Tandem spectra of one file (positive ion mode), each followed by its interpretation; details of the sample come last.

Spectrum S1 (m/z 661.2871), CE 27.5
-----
94.066 Th, 3
96.081 Th, 6 C6H10N+
108.081 Th, 4 C7H10N+
110.097 Th, 5 C7H12N+
116.050 Th, 5 C8H6N+
120.081 Th, 5 C8H10N+
122.060 Th, 9 C7H8NO+
124.076 Th, 20 C7H10NO+
136.076 Th, 27 C8H10NO+
138.092 Th, 6 C8H12NO+
144.045 Th, 12 C9H6NO+
146.060 Th, 7 C9H8NO+
148.076 Th, 3
152.071 Th, 4
160.039 Th, 7 C9H6NO2+
162.055 Th, 5 C9H8NO2+
164.071 Th, 38 C9H10NO2+
166.087 Th, 11 C9H12NO2+
172.039 Th, 59 C10H6NO2+
182.082 Th, 22 C9H12NO3+
190.050 Th, 23 C10H8NO3+
204.066 Th, 100 C11H10NO3+
279.113 Th, 4
287.139 Th, 3
297.124 Th, 10 C17H17N2O3+
299.139 Th, 6 C17H19N2O3+
305.149 Th, 2
325.119 Th, 52 C18H17N2O4+
343.129 Th, 9 C18H19N2O5+
357.145 Th, 19 C19H21N2O5+
432.192 Th, 3
464.178 Th, 7
476.178 Th, 3
508.208 Th, 5 C27H30N3O7+ (C8H11NO2 lost)
629.261 Th, 10 C34H37N4O8+ (CH4O lost)
643.275 Th, 3
-----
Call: Ion C35H41N4O9+, likely [M+H]+ of C35H40N4O9; structure open. Likely class: Tetrapyrroles and derivatives.

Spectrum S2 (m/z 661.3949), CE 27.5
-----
53.039 Th, 16 C4H5+
55.055 Th, 30 C4H7+
67.055 Th, 70 C5H7+
69.034 Th, 33 C4H5O+
69.071 Th, 14 C5H9+
79.055 Th, 91 C6H7+
81.034 Th, 100 C5H5O+
81.071 Th, 65 C6H9+
83.050 Th, 23 C5H7O+
83.086 Th, 25 C6H11+
85.029 Th, 20 C4H5O2+
91.055 Th, 72 C7H7+
93.071 Th, 79 C7H9+
95.050 Th, 39 C6H7O+
95.086 Th, 36 C7H11+
97.029 Th, 21 C5H5O2+
105.070 Th, 45 C8H9+
107.086 Th, 28 C8H11+
109.029 Th, 20 C6H5O2+
109.102 Th, 13 C8H13+
111.045 Th, 14 C6H7O2+
111.081 Th, 14 C7H11O+
117.070 Th, 14 C9H9+
119.086 Th, 35 C9H11+
121.102 Th, 40 C9H13+
129.070 Th, 20 C10H9+
131.086 Th, 29 C10H11+
133.101 Th, 25 C10H13+
135.117 Th, 17 C10H15+
145.101 Th, 17 C11H13+
147.117 Th, 26 C11H15+
157.101 Th, 18 C12H13+
175.112 Th, 16 C12H15O+
193.123 Th, 45 C12H17O2+
211.133 Th, 62 C12H19O3+
661.395 Th, 72 C37H57O10+ (precursor)
-----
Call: Composition C37H57O10+; not identified further.

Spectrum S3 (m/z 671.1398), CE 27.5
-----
79.055 Th, 4 C6H7+
89.039 Th, 12 C7H5+
117.034 Th, 12 C8H5O+
123.044 Th, 82 C7H7O2+
135.044 Th, 42 C8H7O2+
137.024 Th, 15 C7H5O3+
145.029 Th, 11 C9H5O2+
147.044 Th, 14 C9H7O2+
160.052 Th, 5
163.039 Th, 92 C9H7O3+
165.070 Th, 7 C13H9+
175.039 Th, 10 C10H7O3+
193.064 Th, 6 C14H9O+
205.065 Th, 9 C15H9O+
221.060 Th, 17 C15H9O2+
223.075 Th, 8 C15H11O2+
237.055 Th, 10 C15H9O3+
239.070 Th, 9 C15H11O3+
249.056 Th, 15 C16H9O3+
250.062 Th, 6
251.071 Th, 10 C16H11O3+
255.065 Th, 8
265.050 Th, 16 C16H9O4+
267.065 Th, 17 C16H11O4+
268.073 Th, 19 C16H12O4+•
269.080 Th, 7
279.066 Th, 7 C17H11O4+
293.045 Th, 7 C17H9O5+
295.060 Th, 26 C17H11O5+
297.075 Th, 5
311.055 Th, 9 C17H11O6+
313.071 Th, 12 C17H13O6+
369.061 Th, 52 C19H13O8+
491.098 Th, 100 C26H19O10+ (C9H8O4 lost)
561.117 Th, 6
607.124 Th, 7 C34H23O11+ (CH2O2 + H2O lost)
-----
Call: Ion C35H27O14+, likely [M+H]+ of C35H26O14; structure open.

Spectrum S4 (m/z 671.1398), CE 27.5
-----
89.039 Th, 13 C7H5+
117.034 Th, 15 C8H5O+
123.044 Th, 68 C7H7O2+
135.044 Th, 35 C8H7O2+
137.024 Th, 33 C7H5O3+
145.029 Th, 18 C9H5O2+
147.044 Th, 18 C9H7O2+
163.039 Th, 100 C9H7O3+
165.070 Th, 13 C13H9+
175.039 Th, 14 C10H7O3+
205.065 Th, 30 C15H9O+
221.060 Th, 70 C15H9O2+
223.076 Th, 31 C15H11O2+
233.060 Th, 18 C16H9O2+
237.055 Th, 29 C15H9O3+
239.070 Th, 26 C15H11O3+
249.055 Th, 69 C16H9O3+
250.063 Th, 17 C16H10O3+•
251.071 Th, 42 C16H11O3+
255.065 Th, 20 C15H11O4+
265.050 Th, 53 C16H9O4+
267.066 Th, 58 C16H11O4+
268.073 Th, 53 C16H12O4+•
269.081 Th, 32 C16H13O4+
277.050 Th, 13 C17H9O4+
279.065 Th, 27 C17H11O4+
283.061 Th, 16 C16H11O5+
293.045 Th, 36 C17H9O5+
295.060 Th, 62 C17H11O5+
311.055 Th, 28 C17H11O6+
313.071 Th, 60 C17H13O6+
314.078 Th, 17 C17H14O6+•
369.061 Th, 33 C19H13O8+
491.098 Th, 65 C26H19O10+ (C9H8O4 lost)
561.117 Th, 26
607.124 Th, 20 C34H23O11+ (CH2O2 + H2O lost)
-----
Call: Ion C35H27O14+, likely [M+H]+ of C35H26O14; structure open.

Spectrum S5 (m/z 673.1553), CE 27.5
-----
79.055 Th, 1
89.039 Th, 11 C7H5+
107.050 Th, 3
117.034 Th, 11 C8H5O+
123.044 Th, 5 C7H7O2+
135.044 Th, 23 C8H7O2+
137.024 Th, 2
145.029 Th, 13 C9H5O2+
147.044 Th, 1
163.039 Th, 100 C9H7O3+
164.042 Th, 1
191.034 Th, 1
221.061 Th, 2
223.076 Th, 1
239.070 Th, 1
249.055 Th, 2
251.070 Th, 1
255.065 Th, 1
267.066 Th, 2
268.073 Th, 4
269.081 Th, 1
271.061 Th, 1
285.076 Th, 4
295.059 Th, 1
313.070 Th, 5
314.078 Th, 1
331.082 Th, 1
401.101 Th, 1
429.096 Th, 1
447.107 Th, 1
493.113 Th, 7 C26H21O10+ (C9H8O4 lost)
518.190 Th, 1
550.220 Th, 2
-----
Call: Ion C35H29O14+, likely [M+H]+ of C35H28O14; structure open.

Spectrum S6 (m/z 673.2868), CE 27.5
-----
86.061 Th, 8 C4H8NO+
96.081 Th, 5 C6H10N+
108.081 Th, 5 C7H10N+
110.097 Th, 8 C7H12N+
120.081 Th, 7 C8H10N+
136.076 Th, 4 C8H10NO+
138.092 Th, 11 C8H12NO+
166.087 Th, 14 C9H12NO2+
237.102 Th, 17 C15H13N2O+
249.103 Th, 11 C16H13N2O+
251.118 Th, 5 C16H15N2O+
264.089 Th, 8
265.096 Th, 7
277.097 Th, 11 C17H13N2O2+
278.105 Th, 5
279.113 Th, 10 C17H15N2O2+
293.093 Th, 40 C17H13N2O3+
293.128 Th, 5
305.093 Th, 9 C18H13N2O3+
307.108 Th, 10 C18H15N2O3+
323.102 Th, 6
333.089 Th, 5 C19H13N2O4+
339.135 Th, 8 C19H19N2O4+
351.098 Th, 21 C19H15N2O5+
383.125 Th, 7 C20H19N2O6+
397.139 Th, 7
446.171 Th, 12 C25H24N3O5+
456.158 Th, 5
476.184 Th, 4
478.196 Th, 12 C23H30N2O9+•
536.203 Th, 5 C28H30N3O8+ (C8H11NO lost)
550.219 Th, 46 C29H32N3O8+ (C7H9NO lost)
551.226 Th, 100 C29H33N3O8+•
552.231 Th, 4
609.237 Th, 4
641.263 Th, 10 C35H37N4O8+ (CH4O lost)
-----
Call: Ion C36H41N4O9+, likely [M+H]+ of C36H40N4O9; structure open. Likely class: Tetrapyrroles and derivatives.

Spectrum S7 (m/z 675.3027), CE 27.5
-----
108.081 Th, 4 C7H10N+
110.097 Th, 5 C7H12N+
120.081 Th, 5 C8H10N+
136.076 Th, 4 C8H10NO+
138.092 Th, 6 C8H12NO+
166.087 Th, 8 C9H12NO2+
172.040 Th, 8 C10H6NO2+
204.066 Th, 17 C11H10NO3+
225.103 Th, 3
237.102 Th, 4 C15H13N2O+
239.119 Th, 2
249.104 Th, 3
251.119 Th, 3
253.098 Th, 3
265.097 Th, 5 C16H13N2O2+
267.114 Th, 3
271.108 Th, 3
279.114 Th, 4 C17H15N2O2+
283.109 Th, 4 C16H15N2O3+
287.140 Th, 5 C16H19N2O3+
297.125 Th, 2
311.105 Th, 5
326.127 Th, 2
327.135 Th, 6 C18H19N2O4+
335.105 Th, 4
339.135 Th, 29 C19H19N2O4+
355.130 Th, 9 C19H19N2O5+
357.144 Th, 4
367.129 Th, 14 C20H19N2O5+
399.157 Th, 8 C21H23N2O6+
458.169 Th, 5
490.199 Th, 3
520.209 Th, 8 C28H30N3O7+ (C8H13NO2 lost)
552.235 Th, 100 C29H34N3O8+ (C7H9NO lost)
553.242 Th, 5
611.251 Th, 12 C34H35N4O7+ (C2H8O2 lost)
-----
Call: Ion C36H43N4O9+, likely [M+H]+ of C36H42N4O9; structure open. Likely class: Tetrapyrroles and derivatives.

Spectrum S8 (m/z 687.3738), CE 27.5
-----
69.034 Th, 27 C4H5O+
81.034 Th, 20 C5H5O+
81.071 Th, 11 C6H9+
85.029 Th, 46 C4H5O2+
87.008 Th, 16 C3H3O3+
93.070 Th, 12 C7H9+
95.086 Th, 13 C7H11+
97.029 Th, 16 C5H5O2+
99.045 Th, 8 C5H7O2+
105.019 Th, 14 C3H5O4+
105.070 Th, 13 C8H9+
107.086 Th, 22 C8H11+
109.029 Th, 22 C6H5O2+
109.102 Th, 15 C8H13+
119.086 Th, 20 C9H11+
121.102 Th, 15 C9H13+
127.039 Th, 34 C6H7O3+
131.086 Th, 8 C10H11+
133.101 Th, 14 C10H13+
135.117 Th, 9 C10H15+
145.050 Th, 8 C6H9O4+
145.101 Th, 13 C11H13+
147.081 Th, 12 C10H11O+
147.117 Th, 9 C11H15+
159.081 Th, 11 C11H11O+
159.117 Th, 12 C12H15+
173.096 Th, 10 C12H13O+
187.112 Th, 9 C13H15O+
199.112 Th, 9 C14H15O+
201.128 Th, 27 C14H17O+
203.143 Th, 17 C14H19O+
215.143 Th, 15 C15H19O+
403.300 Th, 11 C29H39O+
421.310 Th, 51 C29H41O2+
439.321 Th, 78 C29H43O3+
687.374 Th, 100 C38H55O11+ (precursor)
-----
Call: Composition C38H55O11+; not identified further.

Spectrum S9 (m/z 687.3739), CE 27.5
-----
67.055 Th, 8 C5H7+
69.034 Th, 20 C4H5O+
69.071 Th, 10 C5H9+
81.034 Th, 19 C5H5O+
81.071 Th, 17 C6H9+
85.029 Th, 27 C4H5O2+
87.008 Th, 10 C3H3O3+
91.055 Th, 8 C7H7+
93.071 Th, 12 C7H9+
95.086 Th, 22 C7H11+
97.029 Th, 12 C5H5O2+
105.070 Th, 11 C8H9+
107.086 Th, 17 C8H11+
109.029 Th, 16 C6H5O2+
109.102 Th, 12 C8H13+
119.086 Th, 15 C9H11+
121.101 Th, 11 C9H13+
127.039 Th, 24 C6H7O3+
131.086 Th, 7 C10H11+
133.101 Th, 11 C10H13+
135.117 Th, 10 C10H15+
145.101 Th, 10 C11H13+
147.117 Th, 7 C11H15+
157.101 Th, 10 C12H13+
159.029 Th, 7 C6H7O5+
163.148 Th, 8 C12H19+
169.101 Th, 9 C13H13+
183.117 Th, 10 C14H15+
225.164 Th, 7 C17H21+
253.196 Th, 9 C19H25+
271.169 Th, 7 C18H23O2+
283.170 Th, 19 C19H23O2+
421.310 Th, 100 C29H41O2+
439.321 Th, 9 C29H43O3+
643.385 Th, 8 C37H55O9+ (CO2 lost)
687.374 Th, 57 C38H55O11+ (precursor)
-----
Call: Composition C38H55O11+; not identified further.

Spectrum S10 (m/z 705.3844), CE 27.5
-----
69.034 Th, 24 C4H5O+
81.034 Th, 15 C5H5O+
81.071 Th, 22 C6H9+
85.029 Th, 35 C4H5O2+
87.008 Th, 13 C3H3O3+
91.055 Th, 12 C7H7+
93.070 Th, 29 C7H9+
95.086 Th, 24 C7H11+
105.070 Th, 24 C8H9+
107.086 Th, 33 C8H11+
109.029 Th, 13 C6H5O2+
109.102 Th, 17 C8H13+
119.086 Th, 30 C9H11+
121.102 Th, 20 C9H13+
127.039 Th, 23 C6H7O3+
131.086 Th, 13 C10H11+
133.102 Th, 22 C10H13+
135.081 Th, 38 C9H11O+
145.101 Th, 22 C11H13+
147.081 Th, 12 C10H11O+
147.117 Th, 12 C11H15+
157.101 Th, 16 C12H13+
159.081 Th, 14 C11H11O+
159.117 Th, 13 C12H15+
161.097 Th, 28 C11H13O+
173.097 Th, 12 C12H13O+
173.133 Th, 12 C13H17+
185.097 Th, 12 C13H13O+
201.127 Th, 17 C14H17O+
203.143 Th, 97 C14H19O+
217.159 Th, 16 C15H21O+
231.175 Th, 15 C16H23O+
403.300 Th, 23 C29H39O+
421.310 Th, 84 C29H41O2+
439.321 Th, 46 C29H43O3+
457.332 Th, 100 C29H45O4+
-----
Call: Ion C38H57O12+, likely [M+H]+ of C38H56O12; structure open.

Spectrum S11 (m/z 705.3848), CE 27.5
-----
67.055 Th, 11 C5H7+
69.034 Th, 24 C4H5O+
81.034 Th, 15 C5H5O+
81.071 Th, 20 C6H9+
85.029 Th, 38 C4H5O2+
87.008 Th, 13 C3H3O3+
91.055 Th, 12 C7H7+
93.070 Th, 26 C7H9+
95.086 Th, 24 C7H11+
105.019 Th, 13 C3H5O4+
105.070 Th, 21 C8H9+
107.086 Th, 31 C8H11+
109.029 Th, 11 C6H5O2+
109.102 Th, 15 C8H13+
119.086 Th, 26 C9H11+
121.102 Th, 18 C9H13+
127.039 Th, 28 C6H7O3+
131.086 Th, 13 C10H11+
133.101 Th, 20 C10H13+
135.081 Th, 17 C9H11O+
145.101 Th, 18 C11H13+
147.117 Th, 14 C11H15+
157.102 Th, 13 C12H13+
159.081 Th, 13 C11H11O+
159.117 Th, 12 C12H15+
161.096 Th, 19 C11H13O+
185.096 Th, 12 C13H13O+
187.112 Th, 12 C13H15O+
201.127 Th, 14 C14H17O+
203.143 Th, 56 C14H19O+
229.159 Th, 11 C16H21O+
257.190 Th, 15 C18H25O+
403.300 Th, 16 C29H39O+
421.310 Th, 100 C29H41O2+
439.320 Th, 26
457.331 Th, 47 C29H45O4+
-----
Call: Ion C38H57O12+, likely [M+H]+ of C38H56O12; structure open.

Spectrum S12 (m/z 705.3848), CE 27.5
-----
69.034 Th, 37 C4H5O+
81.034 Th, 24 C5H5O+
81.071 Th, 20 C6H9+
85.029 Th, 61 C4H5O2+
87.008 Th, 29 C3H3O3+
93.071 Th, 21 C7H9+
95.086 Th, 30 C7H11+
97.029 Th, 16 C5H5O2+
105.019 Th, 23 C3H5O4+
105.070 Th, 29 C8H9+
107.086 Th, 35 C8H11+
109.029 Th, 19 C6H5O2+
109.102 Th, 21 C8H13+
119.086 Th, 34 C9H11+
121.102 Th, 20 C9H13+
127.039 Th, 46 C6H7O3+
131.086 Th, 16 C10H11+
133.101 Th, 22 C10H13+
135.081 Th, 20 C9H11O+
143.086 Th, 15 C11H11+
145.101 Th, 27 C11H13+
147.117 Th, 14 C11H15+
157.101 Th, 17 C12H13+
159.081 Th, 17 C11H11O+
159.117 Th, 15 C12H15+
161.096 Th, 19 C11H13O+
171.117 Th, 14 C13H15+
173.133 Th, 15 C13H17+
187.148 Th, 21 C14H19+
203.143 Th, 52 C14H19O+
217.159 Th, 16 C15H21O+
403.299 Th, 16 C29H39O+
421.310 Th, 62 C29H41O2+
439.321 Th, 100 C29H43O3+
457.331 Th, 57
705.388 Th, 28 C38H57O12+ (precursor)
-----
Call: Ion C38H57O12+, likely [M+H]+ of C38H56O12; structure open.

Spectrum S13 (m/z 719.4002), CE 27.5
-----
69.034 Th, 41 C4H5O+
81.034 Th, 26 C5H5O+
81.071 Th, 23 C6H9+
85.029 Th, 100 C4H5O2+
87.008 Th, 47 C3H3O3+
93.070 Th, 22 C7H9+
95.086 Th, 38 C7H11+
97.029 Th, 27 C5H5O2+
105.019 Th, 56 C3H5O4+
105.070 Th, 26 C8H9+
107.086 Th, 39 C8H11+
109.029 Th, 32 C6H5O2+
109.102 Th, 19 C8H13+
119.086 Th, 50 C9H11+
121.102 Th, 34 C9H13+
127.039 Th, 75 C6H7O3+
131.085 Th, 19 C10H11+
133.101 Th, 31 C10H13+
135.117 Th, 17 C10H15+
145.101 Th, 36 C11H13+
147.117 Th, 20 C11H15+
159.117 Th, 25 C12H15+
161.133 Th, 16 C12H17+
173.133 Th, 21 C13H17+
175.149 Th, 28 C13H19+
177.164 Th, 22 C13H21+
187.148 Th, 27 C14H19+
189.164 Th, 35 C14H21+
201.164 Th, 67 C15H21+
203.179 Th, 16 C15H23+
205.159 Th, 61 C14H21O+
231.049 Th, 17 C9H11O7+
407.331 Th, 60 C29H43O+
425.341 Th, 22
435.327 Th, 44 C30H43O2+
453.336 Th, 16
-----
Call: Composition C39H59O12+; not identified further.

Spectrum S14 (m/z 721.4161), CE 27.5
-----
67.055 Th, 17 C5H7+
69.034 Th, 16 C4H5O+
81.034 Th, 23 C5H5O+
81.071 Th, 27 C6H9+
85.029 Th, 35 C4H5O2+
87.008 Th, 17 C3H3O3+
91.055 Th, 18 C7H7+
93.071 Th, 29 C7H9+
95.086 Th, 41 C7H11+
105.019 Th, 19 C3H5O4+
105.070 Th, 25 C8H9+
107.086 Th, 43 C8H11+
109.102 Th, 30 C8H13+
119.086 Th, 45 C9H11+
121.102 Th, 40 C9H13+
127.039 Th, 27 C6H7O3+
133.101 Th, 46 C10H13+
135.117 Th, 18 C10H15+
145.101 Th, 40 C11H13+
147.117 Th, 33 C11H15+
159.117 Th, 42 C12H15+
161.132 Th, 18 C12H17+
163.149 Th, 19 C12H19+
175.148 Th, 20 C13H19+
177.164 Th, 21 C13H21+
187.148 Th, 52 C14H19+
189.164 Th, 57 C14H21+
191.180 Th, 21 C14H23+
201.164 Th, 22 C15H21+
203.180 Th, 100 C15H23+
205.159 Th, 52 C14H21O+
249.186 Th, 17 C16H25O2+
391.336 Th, 16 C29H43+
409.347 Th, 79 C29H45O+
437.342 Th, 50 C30H45O2+
455.353 Th, 26 C30H47O3+
-----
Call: Ion C39H61O12+, likely [M+H]+ of C39H60O12; structure open.

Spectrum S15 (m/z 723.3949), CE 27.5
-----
69.034 Th, 50 C4H5O+
81.034 Th, 28 C5H5O+
81.071 Th, 26 C6H9+
85.029 Th, 100 C4H5O2+
87.008 Th, 49 C3H3O3+
93.071 Th, 21 C7H9+
95.086 Th, 32 C7H11+
97.029 Th, 27 C5H5O2+
99.045 Th, 16 C5H7O2+
105.019 Th, 60 C3H5O4+
105.070 Th, 19 C8H9+
107.086 Th, 30 C8H11+
109.029 Th, 34 C6H5O2+
109.102 Th, 28 C8H13+
119.086 Th, 31 C9H11+
121.065 Th, 14 C8H9O+
121.102 Th, 26 C9H13+
127.039 Th, 69 C6H7O3+
133.101 Th, 29 C10H13+
135.081 Th, 13 C9H11O+
145.050 Th, 20 C6H9O4+
145.101 Th, 17 C11H13+
147.117 Th, 16 C11H15+
159.117 Th, 21 C12H15+
163.039 Th, 20 C9H7O3+
165.091 Th, 86 C10H13O2+
173.133 Th, 15 C13H17+
199.112 Th, 15 C14H15O+
201.127 Th, 25 C14H17O+
203.143 Th, 25 C14H19O+
215.143 Th, 14 C15H19O+
231.050 Th, 16 C9H11O7+
403.300 Th, 14 C29H39O+
421.310 Th, 62 C29H41O2+
439.321 Th, 91 C29H43O3+
457.331 Th, 71 C29H45O4+
-----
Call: Ion C38H59O13+, likely [M+H]+ of C38H58O13; structure open.

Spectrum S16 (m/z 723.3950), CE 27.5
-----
67.055 Th, 9 C5H7+
69.034 Th, 13 C4H5O+
81.071 Th, 14 C6H9+
83.050 Th, 18 C5H7O+
85.029 Th, 27 C4H5O2+
87.008 Th, 12 C3H3O3+
91.055 Th, 8 C7H7+
93.070 Th, 12 C7H9+
95.086 Th, 30 C7H11+
97.029 Th, 8 C5H5O2+
105.019 Th, 10 C3H5O4+
105.070 Th, 14 C8H9+
107.086 Th, 24 C8H11+
109.029 Th, 9 C6H5O2+
109.102 Th, 13 C8H13+
119.086 Th, 18 C9H11+
121.101 Th, 12 C9H13+
127.039 Th, 17 C6H7O3+
131.086 Th, 8 C10H11+
133.101 Th, 13 C10H13+
135.081 Th, 22 C9H11O+
145.101 Th, 10 C11H13+
147.117 Th, 11 C11H15+
157.102 Th, 9 C12H13+
159.117 Th, 16 C12H15+
161.096 Th, 12 C11H13O+
161.133 Th, 7 C12H17+
173.132 Th, 11 C13H17+
201.127 Th, 7 C14H17O+
203.143 Th, 43 C14H19O+
217.159 Th, 9 C15H21O+
219.138 Th, 21 C14H19O2+
403.300 Th, 10 C29H39O+
421.310 Th, 57 C29H41O2+
439.321 Th, 100 C29H43O3+
457.331 Th, 34 C29H45O4+
-----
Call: Ion C38H59O13+, likely [M+H]+ of C38H58O13; structure open.

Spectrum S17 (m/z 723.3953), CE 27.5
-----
67.055 Th, 17 C5H7+
69.034 Th, 28 C4H5O+
81.034 Th, 26 C5H5O+
81.071 Th, 27 C6H9+
85.029 Th, 42 C4H5O2+
91.055 Th, 22 C7H7+
93.071 Th, 29 C7H9+
95.086 Th, 36 C7H11+
97.029 Th, 15 C5H5O2+
105.019 Th, 14 C3H5O4+
105.070 Th, 22 C8H9+
107.086 Th, 36 C8H11+
109.029 Th, 17 C6H5O2+
109.102 Th, 27 C8H13+
119.086 Th, 31 C9H11+
121.102 Th, 25 C9H13+
125.096 Th, 18 C8H13O+
127.039 Th, 31 C6H7O3+
131.086 Th, 15 C10H11+
133.101 Th, 24 C10H13+
135.081 Th, 45 C9H11O+
145.101 Th, 26 C11H13+
147.117 Th, 14 C11H15+
159.117 Th, 18 C12H15+
161.096 Th, 21 C11H13O+
163.039 Th, 79 C9H7O3+
165.091 Th, 52 C10H13O2+
173.133 Th, 16 C13H17+
203.143 Th, 76 C14H19O+
213.164 Th, 14 C16H21+
219.138 Th, 17 C14H19O2+
295.060 Th, 16 C17H11O5+
403.298 Th, 20
421.310 Th, 100 C29H41O2+
439.321 Th, 54 C29H43O3+
457.332 Th, 79 C29H45O4+
-----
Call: Ion C38H59O13+, likely [M+H]+ of C38H58O13; structure open.

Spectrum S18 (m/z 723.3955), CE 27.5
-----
69.034 Th, 28 C4H5O+
79.055 Th, 10 C6H7+
81.034 Th, 28 C5H5O+
81.071 Th, 12 C6H9+
85.029 Th, 45 C4H5O2+
87.008 Th, 17 C3H3O3+
91.055 Th, 9 C7H7+
93.071 Th, 14 C7H9+
95.086 Th, 21 C7H11+
97.029 Th, 16 C5H5O2+
99.045 Th, 9 C5H7O2+
105.019 Th, 13 C3H5O4+
105.070 Th, 19 C8H9+
107.086 Th, 23 C8H11+
109.029 Th, 22 C6H5O2+
109.102 Th, 13 C8H13+
119.086 Th, 20 C9H11+
121.101 Th, 9 C9H13+
127.039 Th, 32 C6H7O3+
133.101 Th, 12 C10H13+
135.081 Th, 24 C9H11O+
145.050 Th, 9 C6H9O4+
145.101 Th, 13 C11H13+
147.117 Th, 9 C11H15+
157.102 Th, 9 C12H13+
159.029 Th, 10 C6H7O5+
159.117 Th, 9 C12H15+
161.096 Th, 18 C11H13O+
173.133 Th, 10 C13H17+
175.112 Th, 8 C12H15O+
203.143 Th, 41 C14H19O+
217.159 Th, 15 C15H21O+
421.310 Th, 25 C29H41O2+
439.321 Th, 100 C29H43O3+
457.331 Th, 41 C29H45O4+
705.386 Th, 17 C38H57O12+ (H2O lost)
-----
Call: Ion C38H59O13+, likely [M+H]+ of C38H58O13; structure open.

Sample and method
Study organism: Perilla frutescens
Mass spectrometer: Q Exactive
Dataset: Reference metabolome of Perilla frutescens, several tissues, redundant spectra removed
